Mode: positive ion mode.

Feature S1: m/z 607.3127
abundant (>50%):
166.086 [C9H12NO2+]
less abundant (10-50%):
148.076 [C9H10NO+]; 180.102 [C10H14NO2+]; 291.170 [C16H23N2O3+]; 301.154 [C17H21N2O3+]; 303.169 [C17H23N2O3+]
low abundance (<10%):
167.090; 168.102 [C9H14NO2+]; 273.159 [C16H21N2O2+]; 305.148 [C16H21N2O4+]
Annotation: Ion C33H43N4O7+, likely [M+H]+ of C33H42N4O7; structure open. RT 238 s.

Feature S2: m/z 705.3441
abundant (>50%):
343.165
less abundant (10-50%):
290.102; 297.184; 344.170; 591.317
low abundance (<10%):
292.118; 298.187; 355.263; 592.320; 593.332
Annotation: No annotation. RT 239 s.

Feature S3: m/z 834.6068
abundant (>50%):
355.263 [C24H35O2+]; 373.274 [C24H37O3+]
less abundant (10-50%):
159.117 [C12H15+]; 337.252 [C24H33O+]; 356.266; 374.277
low abundance (<10%):
81.070 [C6H9+]; 147.117 [C11H15+]; 161.132 [C12H17+]; 391.284 [C24H39O4+]
Annotation: The ion is C48H84NO10+. RT 239 s.

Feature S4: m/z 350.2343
abundant (>50%):
297.184 [C20H25O2+ (2 H2O + NH3 lost)]
less abundant (10-50%):
211.148; 251.179 [C19H23+ (CH9NO4 lost)]; 269.190 [C19H25O+ (CH7NO3 lost)]; 298.188; 315.195 [C20H27O3+ (H2O + NH3 lost)]; 316.199
low abundance (<10%):
124.076; 270.193; 287.201 [C19H27O2+ (CH5NO2 lost)]
Annotation: Ion C20H32NO4+, likely [M+NH4]+ of C20H28O4; structure open. RT 240 s.
Structure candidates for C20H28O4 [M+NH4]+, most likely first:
- CC(C)(O)c1ccc2c(c1)C(O)CC1C(C)(C(=O)O)CCCC21C, p=0.05
- C=C1C(O)CCC2(CO)CCC34C(=O)OC(CC3C)C3CC1C2C34, p=0.03
- 7beta,12alpha-Dihydroxykaurenolide, C=C1CC23CC1C(O)CC2C1(C)CCCC2(C)C(=O)OC(C21)C3O, p=0.03
- other, p=0.89

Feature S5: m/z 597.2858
abundant (>50%):
464.283 [C22H42NO9+]
less abundant (10-50%):
126.022 [C2H8NO3S+]; 201.164 [C15H21+]; 208.064 [C7H14NO4S+]; 215.179 [C16H23+]; 339.268 [C24H35O+]; 465.287
low abundance (<10%):
161.132 [C12H17+]; 175.148 [C13H19+]; 482.294 [C23H48NO5S2+]
Annotation: [M+NH4]+ of C26H45NO9S2: Taurochenodeoxycholic acid 3-sulfate, CC(CCC(=O)NCCS(=O)(=O)O)C1CCC2C3C(O)CC4CC(OS(=O)(=O)O)CCC4(C)C3CCC12C, or an isomer much like it. Class: Steroids and steroid derivatives. RT 240 s.
Structure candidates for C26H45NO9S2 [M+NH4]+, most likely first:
- Taurochenodeoxycholic acid 3-sulfate, CC(CCC(=O)NCCS(=O)(=O)O)C1CCC2C3C(O)CC4CC(OS(=O)(=O)O)CCC4(C)C3CCC12C, p=0.38
- Taurochenodeoxycholic acid 7-sulfate, CC(CCC(=O)NCCS(=O)(=O)O)C1CCC2C3C(OS(=O)(=O)O)CC4CC(O)CCC4(C)C3CCC12C, p=0.12
- taurodeoxycholic acid 3-sulfate, CC(CCC(=O)NCCS(=O)(=O)O)C1CCC2C3CCC4CC(OS(=O)(=O)O)CCC4(C)C3CC(O)C12C, p=0.09
- other, p=0.41

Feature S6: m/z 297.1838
abundant (>50%):
145.101 [C11H13+]; 297.184 [precursor]
less abundant (10-50%):
195.117 [C15H15+]; 236.156 [C18H20+•]; 251.179 [C19H23+ (CH2O2 lost)]; 282.161 [C19H22O2+•]
low abundance (<10%):
146.105; 209.132 [C16H17+ (C4H8O2 lost)]; 237.162; 252.182
Annotation: The ion is C20H25O2+. RT 240 s.

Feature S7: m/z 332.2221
abundant (>50%):
269.189 [C19H25O+ (CH5NO2 lost)]; 297.184 [C20H25O2+ (H2O + NH3 lost)]; 315.195 [C20H27O3+ (NH3 lost)]
less abundant (10-50%):
211.148 [C16H19+]; 251.179 [C19H23+ (CH7NO3 lost)]; 270.193; 287.200 [C19H27O2+ (CH3NO lost)]; 298.187; 316.198
low abundance (<10%):
195.117
Annotation: Ion C20H30NO3+, likely [M+NH4]+ of C20H26O3; structure open. RT 241 s.

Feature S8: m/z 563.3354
abundant (>50%):
85.028 [C4H5O2+]; 126.022 [C2H8NO3S+]; 438.321 [C25H44NO5+]; 563.336 [precursor]
less abundant (10-50%):
60.081 [C3H10N+]; 81.070 [C6H9+]; 121.101 [C9H13+]; 135.117 [C10H15+]; 144.102 [C7H14NO2+]; 277.215 [C18H29O2+]
Annotation: Ion C27H51N2O8S+, likely [M+H]+ of C27H50N2O8S; structure open. RT 243 s.
Structure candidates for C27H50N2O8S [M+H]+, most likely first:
- C[N+](C)(C)CC(CC(=O)[O-])OC(=O)CCCCCCCC=CCCCCCCCC(=O)NCCS(=O)(=O)O (in silico), p=0.19
- other, p=0.81

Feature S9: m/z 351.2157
abundant (>50%):
305.210 [C19H29O3+ (CH2O2 lost)]
less abundant (10-50%):
107.086 [C8H11+]; 121.101 [C9H13+]; 125.096 [C8H13O+]; 135.117 [C10H15+]; 149.133 [C11H17+]; 229.195 [C17H25+]; 259.205 [C18H27O+ (C2H4O4 lost)]; 287.200 [C19H27O2+ (CH2O2 + H2O lost)]; 306.213
Annotation: The ion is C20H31O5+. RT 245 s.

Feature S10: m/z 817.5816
abundant (>50%):
355.263 [C24H35O2+]; 373.273 [C24H37O3+]
less abundant (10-50%):
145.101 [C11H13+]; 147.117 [C11H15+]; 159.117 [C12H15+]; 161.132 [C12H17+]; 337.252 [C24H33O+]; 356.266; 374.277; 391.284 [C24H39O4+]
Annotation: The ion is C48H81O10+. RT 247 s.
Structure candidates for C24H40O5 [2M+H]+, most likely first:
- Muricholic acid, CC(CCC(=O)O)C1CCC2C3C(O)C(O)C4CC(O)CCC4(C)C3CCC12C, p=0.30
- other, p=0.70

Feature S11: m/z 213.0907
abundant (>50%):
135.044 [C8H7O2+ (C6H6 lost)]; 213.091 [precursor]
less abundant (10-50%):
107.049 [C7H7O+]; 136.048
low abundance (<10%):
91.054 [C7H7+]; 103.054 [C8H7+]; 109.029; 121.028 [C7H5O2+ (C7H8 lost)]; 167.085 [C13H11+ (CH2O2 lost)]; 195.081 [C14H11O+ (H2O lost)]
Annotation: The ion is C14H13O2+. RT 249 s.

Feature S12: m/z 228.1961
abundant (>50%):
95.085 [C7H11+]; 109.101 [C8H13+]; 175.148 [C13H19+ (2 H2O + NH3 lost)]
less abundant (10-50%):
67.054 [C5H7+]; 69.070 [C5H9+]; 81.070 [C6H9+]; 83.086 [C6H11+]; 97.101 [C7H13+]; 119.086 [C9H11+]; 133.101 [C10H13+ (C3H13NO2 lost)]
Annotation: The ion is C13H26NO2+. RT 251 s.

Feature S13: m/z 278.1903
abundant (>50%):
278.190 [precursor]
less abundant (10-50%):
67.055 [C5H7+]; 81.070 [C6H9+]; 91.054 [C7H7+]; 93.070 [C7H9+]; 95.085 [C7H11+]; 105.070 [C8H9+]; 117.070 [C9H9+]; 199.990; 233.132 [C18H17+ (C2H7N lost)]
Annotation: The ion is C20H24N+. RT 253 s.

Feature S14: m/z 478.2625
abundant (>50%):
126.022 [C2H8NO3S+]; 353.247 [C24H33O2+]
less abundant (10-50%):
159.117 [C12H15+]; 177.127 [C12H17O+]; 199.148 [C15H19+]; 208.064 [C7H14NO4S+]; 217.158; 335.236 [C24H31O+]; 354.250; 478.262 [precursor]
Annotation: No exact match. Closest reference: taurohyocholic acid, CC(CCC(=O)NCCS(=O)(=O)O)C1CCC2C3C(O)C(O)C4CC(O)CCC4(C)C3CCC12C ([M+H-2H2O]+ 480.2778), shifted by -2.0157 (-H2). (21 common, 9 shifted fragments) That gives C26H40NO5S+. Treat the relationship as a lead only. RT 254 s.

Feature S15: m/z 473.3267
abundant (>50%):
97.065 [C6H9O+]; 159.117 [C12H15+]
less abundant (10-50%):
119.086 [C9H11+]; 121.101 [C9H13+]; 133.101 [C10H13+]; 161.132 [C12H17+]; 173.133 [C13H17+]; 199.148 [C15H19+]; 397.274 [C26H37O3+ (C3H8O2 lost)]; 455.316 [C29H43O4+ (H2O lost)]
Annotation: The ion is C29H45O5+. RT 255 s.

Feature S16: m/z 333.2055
abundant (>50%):
287.200 [C19H27O2+ (CH2O2 lost)]
less abundant (10-50%):
95.085 [C7H11+]; 107.086 [C8H11+]; 109.101 [C8H13+]; 241.195 [C18H25+ (C2H4O4 lost)]; 259.205 [C18H27O+ (C2H2O3 lost)]; 269.189 [C19H25O+ (CH2O2 + H2O lost)]; 288.203; 315.195 [C20H27O3+ (H2O lost)]; 333.205 [precursor]
Annotation: Ion C20H29O4+, likely [M+H]+ of C20H28O4; structure open. Class: Prenol lipids. RT 258 s.

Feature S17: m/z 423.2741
abundant (>50%):
405.264 [C24H37O5+ (H2O lost)]
less abundant (10-50%):
93.070 [C7H9+]; 95.085 [C7H11+]; 107.086 [C8H11+]; 145.101 [C11H13+]; 323.236 [C23H31O+]; 341.247 [C23H33O2+ (CH6O4 lost)]; 351.232 [C24H31O2+ (H8O4 lost)]; 389.269; 406.267
Annotation: Ion C24H39O6+, likely [M+H]+ of C24H38O6; structure open. RT 258 s.

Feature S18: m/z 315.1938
abundant (>50%):
147.081 [C10H11O+]
less abundant (10-50%):
148.084; 163.112 [C11H15O+]; 187.112 [C13H15O+]; 269.190 [C19H25O+ (CH2O2 lost)]; 315.195 [precursor]
low abundance (<10%):
109.101 [C8H13+]; 253.195 [C19H25+ (CH2O3 lost)]; 271.209; 299.204
Annotation: The ion is C20H27O3+. RT 258 s.

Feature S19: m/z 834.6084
abundant (>50%):
355.263 [C24H35O2+]; 373.273 [C24H37O3+]
less abundant (10-50%):
356.266; 374.277
low abundance (<10%):
147.117 [C11H15+]; 159.117 [C12H15+]; 161.132 [C12H17+]; 247.169 [C16H23O2+]; 391.284 [C24H39O4+]; 426.321 [C24H44NO5+]
Annotation: The ion is C48H84NO10+. RT 259 s.

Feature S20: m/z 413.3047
abundant (>50%):
395.294 [C27H39O2+ (H2O lost)]; 413.305 [precursor]
less abundant (10-50%):
95.085 [C7H11+]; 97.101; 107.086 [C8H11+]; 109.101 [C8H13+]; 133.101 [C10H13+]; 147.117 [C11H15+]; 159.117 [C12H15+]; 161.132 [C12H17+]
Annotation: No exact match. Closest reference: 9-acetyl-17-hydroxy-10,14-dimethyl-20-oxahexacyclo[11.9.0.0<2,10>.0<4,9>.0<14, 19>.0<19,21>]docosane, CC(=O)C12CCCCC1CC1C3CC4OC45CC(O)CCC5(C)C3CCC12C ([M+H-H2O]+ 369.2788), shifted by +44.0262 (+C2H4O). 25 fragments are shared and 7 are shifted. That gives C27H41O3+. Treat the relationship as a lead only. RT 263 s.

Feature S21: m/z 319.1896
abundant (>50%):
165.091 [C10H13O2+]
less abundant (10-50%):
149.096 [C10H13O+]; 166.095; 177.094; 187.148 [C14H19+]; 203.107 [C13H15O2+]; 283.169 [C19H23O2+ (2 H2O lost)]; 301.180 [C19H25O3+ (H2O lost)]; 319.191 [precursor]
low abundance (<10%):
109.103
Annotation: The ion is C19H27O4+. RT 263 s.

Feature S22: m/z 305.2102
abundant (>50%):
125.096 [C8H13O+]; 147.117 [C11H15+]; 223.133 [C13H19O3+ (C6H10 lost)]; 235.133 [C14H19O3+ (C5H10 lost)]
less abundant (10-50%):
107.085 [C8H11+]; 135.117 [C10H15+]; 149.133 [C11H17+]; 159.117 [C12H15+]; 229.195 [C17H25+ (C2H4O3 lost)]; 305.210 [precursor]
Annotation: The ion is C19H29O3+. RT 263 s.

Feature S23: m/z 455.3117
abundant (>50%):
81.070 [C6H9+]; 95.086 [C7H11+]; 107.086 [C8H11+]; 121.101 [C9H13+]; 147.117 [C11H15+]; 159.117 [C12H15+]; 163.148 [C12H19+]; 173.133 [C13H17+]; 175.148 [C13H19+]; 187.148 [C14H19+]
Annotation: The ion is C29H43O4+. RT 264 s.

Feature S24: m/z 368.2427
abundant (>50%):
305.210 [C19H29O3+ (CH5NO2 lost)]
less abundant (10-50%):
135.117 [C10H15+]; 223.136; 287.200 [C19H27O2+ (CH7NO3 lost)]; 306.213
low abundance (<10%):
95.086 [C7H11+]; 107.087; 147.119; 149.133 [C11H17+]; 368.244 [precursor]
Annotation: Ion C20H34NO5+, likely [M+NH4]+ of C20H30O5; structure open. RT 265 s.

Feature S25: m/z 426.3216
abundant (>50%):
355.263 [C24H35O2+ (H9NO3 lost)]; 373.274 [C24H37O3+ (2 H2O + NH3 lost)]
less abundant (10-50%):
147.117 [C11H15+]; 159.117 [C12H15+]; 161.132 [C12H17+]; 337.252 [C24H33O+ (H11NO4 lost)]; 356.266; 374.277
low abundance (<10%):
107.086 [C8H11+]; 213.164 [C16H21+]
Annotation: [M+NH4]+ of C24H40O5: cholic acid, CC(CCC(=O)O)C1CCC2C3C(O)CC4CC(O)CCC4(C)C3CC(O)C12C, or an isomer much like it. RT 266 s.
Structure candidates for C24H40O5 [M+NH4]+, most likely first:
- cholic acid, CC(CCC(=O)O)C1CCC2C3C(O)CC4CC(O)CCC4(C)C3CC(O)C12C, p=0.45
- Muricholic acid, CC(CCC(=O)O)C1CCC2C3C(O)C(O)C4CC(O)CCC4(C)C3CCC12C, p=0.10
- CC(CCC(=O)O)C1C(O)CC2C3C(O)CC4CCCCC4(C)C3CC(O)C21C, p=0.07
- CC(CCC(=O)O)C1CC(O)C2C3CCC4CC(O)CCC4(C)C3C(O)CC12C, p=0.05
- 1,3,12-Trihydroxycholan-24-oic acid, CC(CCC(=O)O)C1CCC2C3CCC4CC(O)CC(O)C4(C)C3CC(O)C12C, p=0.04
- other, p=0.29

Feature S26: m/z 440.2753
abundant (>50%):
104.107 [C5H14NO+]; 184.073 [C5H15NO4P+]
less abundant (10-50%):
86.096 [C5H12N+]; 159.117 [C12H15+]; 440.278 [precursor]
low abundance (<10%):
81.070 [C6H9+]; 95.085 [C7H11+]; 149.096 [C10H13O+]; 166.086 [C9H12NO2+]; 315.169
Annotation: Fragments are those of a lysophosphatidylcholine. Mass fits LPC 12:0, C20H42NO7P, as [M+H]+. The spectrum gives chain length, not branching or attachment site. RT 267 s.

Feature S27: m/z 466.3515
abundant (>50%):
413.305 [C27H41O3+ (2 H2O + NH3 lost)]
less abundant (10-50%):
164.071 [C9H10NO2+]; 343.171; 344.173; 395.295 [C27H39O2+ (H9NO3 lost)]; 396.298; 414.309; 466.353 [precursor]
low abundance (<10%):
95.086 [C7H11+]; 206.081 [C11H12NO3+]
Annotation: Ion C27H48NO5+, likely [M+NH4]+ of C27H44O5; structure open. RT 268 s.
Structure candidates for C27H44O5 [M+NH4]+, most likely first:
- 7beta,12alpha-Dihydroxy-3-oxo-5beta-cholestan-26-oic acid, CC(CCCC(C)C1CCC2C3C(O)CC4CC(=O)CCC4(C)C3CC(O)C12C)C(=O)O, p=0.09
- C=CCC1C(O)C2C(CC(O)C3(C)C(C(C)CCC(=O)O)CCC23)C2(C)CCC(O)CC12, p=0.04
- CC(CCC(O)C(C)C(=O)O)C1CCC2C3C(O)C=C4CC(O)CCC4(C)C3CCC12C, p=0.03
- other, p=0.84

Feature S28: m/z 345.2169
abundant (>50%):
285.195 [C18H25N2O+ (C2H4O2 lost)]; 345.217 [precursor]
less abundant (10-50%):
146.060 [C9H8NO+]; 147.055 [C8H7N2O+]; 206.068 [C10H10N2O3+•]; 219.076 [C11H11N2O3+]; 284.200 [C19H26NO+ (CH3NO2 lost)]; 286.199
low abundance (<10%):
161.071 [C9H9N2O+]; 205.061 [C10H9N2O3+]
Annotation: The ion is C20H29N2O3+. RT 268 s.

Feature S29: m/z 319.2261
abundant (>50%):
255.210 [C19H27+ (CH2O2 + H2O lost)]; 273.221 [C19H29O+ (CH2O2 lost)]
less abundant (10-50%):
109.101 [C8H13+]; 123.117 [C9H15+]; 147.117 [C11H15+]; 151.112 [C10H15O+]; 193.123 [C12H17O2+]; 274.224; 301.215 [C20H29O2+ (H2O lost)]; 319.226 [precursor]
Annotation: The ion is C20H31O3+. RT 268 s.

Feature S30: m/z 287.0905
abundant (>50%):
147.044 [C9H7O2+]; 167.034 [C8H7O4+]; 287.091 [precursor]
low abundance (<10%):
95.085; 109.101; 119.049 [C8H7O+]; 123.044 [C7H7O2+]; 148.047; 168.037; 185.045
Annotation: C16H14O5, seen as [M+H]+. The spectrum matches Sakuranetin, COc1cc(O)c2c(c1)OC(c1ccc(O)cc1)CC2=O (MSI level 2). Regioisomers cannot be ruled out by MS2. RT 269 s.

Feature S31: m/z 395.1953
abundant (>50%):
289.154 [C16H21N2O3+]
less abundant (10-50%):
107.049 [C7H7O+]; 229.133 [C14H17N2O+]; 290.157; 395.196 [precursor]
low abundance (<10%):
81.070 [C6H9+]; 230.137; 271.144 [C16H19N2O2+]; 272.125; 288.146
Annotation: Ion C23H27N2O4+, likely [M+H]+ of C23H26N2O4; structure open. RT 270 s.

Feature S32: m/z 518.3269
abundant (>50%):
518.327 [precursor]
low abundance (<10%):
81.070 [C6H9+]; 93.070 [C7H9+]; 95.086 [C7H11+]; 107.086 [C8H11+]; 109.102; 119.086 [C9H11+]; 121.101 [C9H13+]; 126.022; 135.118
Annotation: Lipid: LPC 18:3 (C26H48NO7P, [M+H]+). RT 271 s.

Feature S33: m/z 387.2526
abundant (>50%):
369.242 [C24H33O3+ (H2O lost)]
less abundant (10-50%):
155.085 [C12H11+]; 173.096 [C12H13O+]; 183.117 [C14H15+]; 210.140 [C16H18+•]; 311.200 [C21H27O2+ (C3H8O2 lost)]; 312.203; 351.232 [C24H31O2+ (2 H2O lost)]; 370.246; 387.253 [precursor]
Annotation: The ion is C24H35O4+. Class: Steroids and steroid derivatives. RT 272 s.
Structure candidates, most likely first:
- 12alpha-hydroxy-3-oxochola-4,6-dien-24-oate, CC(CCC(=O)O)C1CCC2C3C=CC4=CC(=O)CCC4(C)C3CC(O)C12C as [M+H]+, p=0.30
- 7alpha,12alpha-dihydroxy-3-oxochol-4-en-24-oate, CC(CCC(=O)O)C1CCC2C3C(O)CC4=CC(=O)CCC4(C)C3CC(O)C12C as [M+H-H2O]+, p=0.05
- other, p=0.65

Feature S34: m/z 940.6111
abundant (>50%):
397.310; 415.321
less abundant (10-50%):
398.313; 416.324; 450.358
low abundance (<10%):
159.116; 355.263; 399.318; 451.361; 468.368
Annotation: Unassigned. RT 273 s.

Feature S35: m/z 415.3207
abundant (>50%):
397.310 [C27H41O2+ (H2O lost)]
less abundant (10-50%):
81.070 [C6H9+]; 95.085 [C7H11+]; 107.085 [C8H11+]; 145.101 [C11H13+]; 159.117 [C12H15+]; 161.132 [C12H17+]; 213.164 [C16H21+]; 398.313; 415.321 [precursor]
Annotation: The ion is C27H43O3+. RT 273 s.

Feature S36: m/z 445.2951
abundant (>50%):
427.284 [C27H39O4+ (H2O lost)]
less abundant (10-50%):
95.085 [C7H11+]; 155.086 [C12H11+]; 173.096 [C12H13O+]; 183.117 [C14H15+]; 209.133 [C16H17+]; 210.140 [C16H18+•]; 369.242 [C24H33O3+ (C3H8O2 lost)]; 428.288; 445.296 [precursor]
Annotation: The ion is C27H41O5+. RT 274 s.

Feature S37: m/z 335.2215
abundant (>50%):
121.101 [C9H13+]; 145.101 [C11H13+]; 147.117 [C11H15+]; 163.112 [C11H15O+]; 180.102; 253.195 [C19H25+ (CH6O4 lost)]; 271.205 [C19H27O+ (CH2O2 + H2O lost)]; 289.215 [C19H29O2+ (CH2O2 lost)]; 317.210 [C20H29O3+ (H2O lost)]
less abundant (10-50%):
181.122 [C11H17O2+]
Annotation: Ion C20H31O4+, likely [M+H]+ of C20H30O4; structure open. RT 274 s.
Structure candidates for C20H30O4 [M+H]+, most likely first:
- C=CC1(C)CC(O)C2(CCC3C(C)(C(=O)O)CCCC3(C)C2=O)C1, p=0.14
- CC1(C(=O)O)CCCC2(C)C3CCC4CC3(CCC12)CC4C(=O)O, p=0.06
- CC(C)C1=CC23CCC4C(C)(C(=O)O)CCCC4(C)C2CC1OO3, p=0.05
- CC1C(=O)C23CCC4C(C)(C(=O)O)CCCC4(C)C2(O)CCC1C3, p=0.04
- Agathic acid, C=C1CCC2C(C)(C(=O)O)CCCC2(C)C1CCC(C)=CC(=O)O, p=0.03
- other, p=0.68

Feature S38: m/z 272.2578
abundant (>50%):
254.247 [C16H32NO+ (H2O lost)]
less abundant (10-50%):
69.070 [C5H9+]; 81.070 [C6H9+]; 95.085 [C7H11+]; 224.237 [C15H30N+ (CH4O2 lost)]; 236.237 [C16H30N+ (2 H2O lost)]; 255.250
low abundance (<10%):
56.050 [C3H6N+]; 83.086 [C6H11+]; 255.211
Annotation: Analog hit: SPB 17:1;O2 | [M+H]+ | delta -14.0157 | -CH2. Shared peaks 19, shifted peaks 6. So [M+H]+ of C16H33NO2. The link is tentative. RT 276 s.

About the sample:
Species: Mus musculus
Instrument: Q-Exactive
Preparation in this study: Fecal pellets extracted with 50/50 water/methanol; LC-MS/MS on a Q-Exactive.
Sample metadata: treatment: intermittent hypoxia (IHH); medium: high-fat diet; extract: 50/50 water/methanol; setting: In chamber; cage: 5; time: collection 12; latitude and longitude as deposited: 32.84 N, 117.26 W; genotype: LDLR knockout; dose: 6 weeks; material: feces
Project: Mouse Fecal Metabolites
